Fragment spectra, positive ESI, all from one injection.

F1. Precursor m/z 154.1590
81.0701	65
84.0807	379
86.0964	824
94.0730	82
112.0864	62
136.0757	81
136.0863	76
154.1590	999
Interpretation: Composition C10H20N+; not identified further. Observed at 154 s.
Peak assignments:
81.0701 C6H9+ loss of C4H11N
84.0807 C5H10N+ loss of C5H10
86.0964 C5H12N+ loss of C5H8
154.1590 C10H20N+ precursor

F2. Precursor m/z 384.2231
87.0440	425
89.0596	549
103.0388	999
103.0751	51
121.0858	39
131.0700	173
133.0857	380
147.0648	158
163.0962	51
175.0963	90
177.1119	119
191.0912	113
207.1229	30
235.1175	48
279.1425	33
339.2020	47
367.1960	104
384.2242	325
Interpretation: C16H34NO9+; most likely C16H30O9 as [M+NH4]+. No structure assigned. Observed at 155 s.
Structure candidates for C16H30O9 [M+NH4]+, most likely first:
O=C1COCCOCCOCCOCCOCCOCCOCCO1 (in silico): 19%
something else: 81%
Peak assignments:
87.0440 C4H7O2+
89.0596 C4H9O2+
103.0388 C4H7O3+
103.0751 C5H11O2+
131.0700 C6H11O3+
133.0857 C6H13O3+
147.0648 C6H11O4+
163.0962 C7H15O4+
175.0963 C8H15O4+
177.1119 C8H17O4+
191.0912 C8H15O5+
235.1175 C10H19O6+
339.2020 C15H31O8+ loss of CH3NO
367.1960 C16H31O9+ loss of NH3
384.2242 C16H34NO9+ precursor

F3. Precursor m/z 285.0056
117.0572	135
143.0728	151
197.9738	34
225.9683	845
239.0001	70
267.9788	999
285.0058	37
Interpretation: No confident match or formula. Observed at 155 s.

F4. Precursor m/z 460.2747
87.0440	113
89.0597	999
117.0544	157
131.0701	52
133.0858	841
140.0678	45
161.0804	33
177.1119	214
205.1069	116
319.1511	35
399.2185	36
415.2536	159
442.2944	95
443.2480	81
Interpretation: C19H42NO11+; most likely C19H38O11 as [M+NH4]+. No structure assigned. Likely class: Carboxylic acids and derivatives. Observed at 159 s.
Structure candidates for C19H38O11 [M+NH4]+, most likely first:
O=COCCOCCOCCOCCOCCOCCOCCOCCOCCO (in silico): 18%
O=C(O)CCOCCOCCOCCOCCOCCOCCOCCOCCO: 12%
something else: 70%
Peak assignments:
87.0440 C4H7O2+
89.0597 C4H9O2+
117.0544 C5H9O3+
131.0701 C6H11O3+
133.0858 C6H13O3+
177.1119 C8H17O4+
205.1069 C9H17O5+
415.2536 C18H39O10+ loss of CH3NO
443.2480 C19H39O11+ loss of NH3

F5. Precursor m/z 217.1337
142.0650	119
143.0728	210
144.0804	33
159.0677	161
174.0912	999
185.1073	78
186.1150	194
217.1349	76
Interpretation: C13H17N2O+; most likely C13H16N2O as [M+H]+. No structure assigned. Likely class: Indoles and derivatives. Observed at 162 s.
Peak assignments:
142.0650 C10H8N+ loss of C3H9NO
143.0728 C10H9N+•
159.0677 C10H9NO+•
174.0912 C11H12NO+ loss of C2H5N
185.1073 C12H13N2+ loss of CH4O
186.1150 C12H14N2+•
217.1349 C13H17N2O+ precursor

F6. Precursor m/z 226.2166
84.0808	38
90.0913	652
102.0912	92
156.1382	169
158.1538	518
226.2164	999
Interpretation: Composition C14H28NO+; not identified further. Observed at 163 s.
Peak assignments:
84.0808 C5H10N+
90.0913 C4H12NO+
102.0912 C5H12NO+
156.1382 C9H18NO+ loss of C5H10
158.1538 C9H20NO+ loss of C5H8
226.2164 C14H28NO+ precursor

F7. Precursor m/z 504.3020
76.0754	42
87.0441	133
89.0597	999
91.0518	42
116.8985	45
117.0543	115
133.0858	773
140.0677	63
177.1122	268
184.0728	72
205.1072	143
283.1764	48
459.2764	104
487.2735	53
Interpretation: C21H46NO12+; most likely C21H42O12 as [M+NH4]+. No structure assigned. Likely class: Carboxylic acids and derivatives. Observed at 163 s.
Structure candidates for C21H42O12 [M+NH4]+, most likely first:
O=C(O)CCOCCOCCOCCOCCOCCOCCOCCOCCOCCO: 15%
COC(=O)COCCOCCOCCOCCOCCOCCOCCOCCOCCO: 7%
something else: 78%
Peak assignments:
87.0441 C4H7O2+
89.0597 C4H9O2+
117.0543 C5H9O3+
133.0858 C6H13O3+
177.1122 C8H17O4+
205.1072 C9H17O5+
487.2735 C21H43O12+ loss of NH3

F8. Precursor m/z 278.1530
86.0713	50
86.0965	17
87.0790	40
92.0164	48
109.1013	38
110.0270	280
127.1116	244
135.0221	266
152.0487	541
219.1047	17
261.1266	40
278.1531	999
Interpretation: C11H24N3O3S+; most likely C11H23N3O3S as [M+H]+. No structure assigned. Observed at 168 s.
Peak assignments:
86.0713 C3H8N3+
92.0164 C2H6NOS+
109.1013 C8H13+
110.0270 C2H8NO2S+
127.1116 C8H15O+
261.1266 C11H21N2O3S+ loss of NH3
278.1531 C11H24N3O3S+ precursor

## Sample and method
Species: Tunicata
Mass spectrometer: 6545 Q-TOF LC/MS
Preparation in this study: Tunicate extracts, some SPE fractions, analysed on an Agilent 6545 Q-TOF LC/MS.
Run details: material: tunicate; method: Agilent 6545 Q-TOF LC/MS
Data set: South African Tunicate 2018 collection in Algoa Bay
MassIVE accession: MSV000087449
